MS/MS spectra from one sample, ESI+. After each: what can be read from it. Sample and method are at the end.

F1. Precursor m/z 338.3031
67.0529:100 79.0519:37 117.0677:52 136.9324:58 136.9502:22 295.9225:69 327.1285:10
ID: Ion formula C19H41NNaO2+; adduct and structure open. Another ion of the same compound would help confirm this. Eluted at 105 s.
Peaks:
  67.0529 C5H7+

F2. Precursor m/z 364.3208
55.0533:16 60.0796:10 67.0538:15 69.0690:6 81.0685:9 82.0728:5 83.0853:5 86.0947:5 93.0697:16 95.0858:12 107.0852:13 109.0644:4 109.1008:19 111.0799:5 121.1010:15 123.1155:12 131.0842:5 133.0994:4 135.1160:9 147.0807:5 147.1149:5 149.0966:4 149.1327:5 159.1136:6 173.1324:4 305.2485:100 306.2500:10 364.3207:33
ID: C23H42NO2+; most likely C23H42NO2 as [M]+. No structure assigned. Eluted at 109 s.
Peaks:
  55.0533 C4H7+
  60.0796 C3H10N+
  67.0538 C5H7+
  69.0690 C5H9+
  81.0685 C6H9+
  83.0853 C6H11+
  93.0697 C7H9+
  95.0858 C7H11+
  107.0852 C8H11+
  109.0644 C7H9O+
  109.1008 C8H13+
  111.0799 C7H11O+
  121.1010 C9H13+
  123.1155 C9H15+
  131.0842 C10H11+
  135.1160 C10H15+
  147.0807 C10H11O+
  149.0966 C10H13O+
  149.1327 C11H17+
  173.1324 C13H17+
  305.2485 C20H33O2+ loss of C3H9N
  364.3207 precursor

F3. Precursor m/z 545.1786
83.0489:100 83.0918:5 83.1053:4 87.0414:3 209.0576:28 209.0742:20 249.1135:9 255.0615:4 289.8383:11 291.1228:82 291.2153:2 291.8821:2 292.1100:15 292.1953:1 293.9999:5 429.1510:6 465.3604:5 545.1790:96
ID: C26H34KO10+; most likely C26H34O10 as [M+K]+. No structure assigned. Class: Benzodioxoles. Another ion of the same compound would help confirm this. Eluted at 199 s.
Peaks:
  83.0489 C5H7O+
  291.1228 C16H19O5+
  292.1100 C19H16O3+•
  545.1790 precursor

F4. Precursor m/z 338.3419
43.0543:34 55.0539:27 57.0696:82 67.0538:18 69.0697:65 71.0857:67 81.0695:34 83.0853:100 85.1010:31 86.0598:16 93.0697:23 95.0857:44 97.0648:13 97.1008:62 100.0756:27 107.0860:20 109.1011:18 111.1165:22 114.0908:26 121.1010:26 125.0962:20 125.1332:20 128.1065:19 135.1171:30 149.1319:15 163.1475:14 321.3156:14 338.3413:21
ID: [M+H]+ of FA 22:1 amide, C22H43NO. Eluted at 359 s.
Peaks:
  43.0543 C3H7+
  55.0539 C4H7+
  57.0696 C4H9+
  67.0538 C5H7+
  69.0697 C5H9+
  71.0857 C5H11+
  81.0695 C6H9+
  83.0853 C6H11+
  85.1010 C6H13+
  86.0598 C4H8NO+
  93.0697 C7H9+
  95.0857 C7H11+
  97.0648 C6H9O+
  97.1008 C7H13+
  100.0756 C5H10NO+
  107.0860 C8H11+
  109.1011 C8H13+
  111.1165 C8H15+
  114.0908 C6H12NO+
  121.1010 C9H13+
  125.0962 C8H13O+
  125.1332 C9H17+
  128.1065 C7H14NO+
  135.1171 C10H15+
  149.1319 C11H17+
  163.1475 C12H19+
  321.3156 C22H41O+ loss of NH3
  338.3413 precursor

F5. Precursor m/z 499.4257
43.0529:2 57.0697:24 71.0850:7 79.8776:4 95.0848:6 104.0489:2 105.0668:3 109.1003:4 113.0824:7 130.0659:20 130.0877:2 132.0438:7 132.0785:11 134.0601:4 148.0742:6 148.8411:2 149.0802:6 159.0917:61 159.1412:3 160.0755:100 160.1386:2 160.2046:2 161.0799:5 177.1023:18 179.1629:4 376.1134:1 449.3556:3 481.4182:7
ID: C32H55N2O2+; most likely C32H54N2O2 as [M+H]+. No structure assigned. Class: Indoles and derivatives. Eluted at 428 s.
Structure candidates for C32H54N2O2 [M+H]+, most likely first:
  0.20 N-behenoyl-5-hydroxytryptamide, CCCCCCCCCCCCCCCCCCCCCC(=O)NCCc1c[nH]c2ccc(O)cc12
  0.07 N-[2-(1-hydroxyindol-3-yl)ethyl]docosanamide, CCCCCCCCCCCCCCCCCCCCCC(=O)NCCc1cn(O)c2ccccc12
  0.73 none of these
Peaks:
  57.0697 C4H9+
  71.0850 C5H11+
  95.0848 C7H11+
  130.0659 C9H8N+
  132.0438 C8H6NO+
  148.0742 C9H10NO+
  159.0917 C10H11N2+
  160.0755 C10H10NO+
  177.1023 C10H13N2O+

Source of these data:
Organism or sample type: Thapsia garganica
Preparation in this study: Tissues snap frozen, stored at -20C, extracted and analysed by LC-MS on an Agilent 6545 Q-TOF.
Study: Thapsia Chemical Defense
Accession: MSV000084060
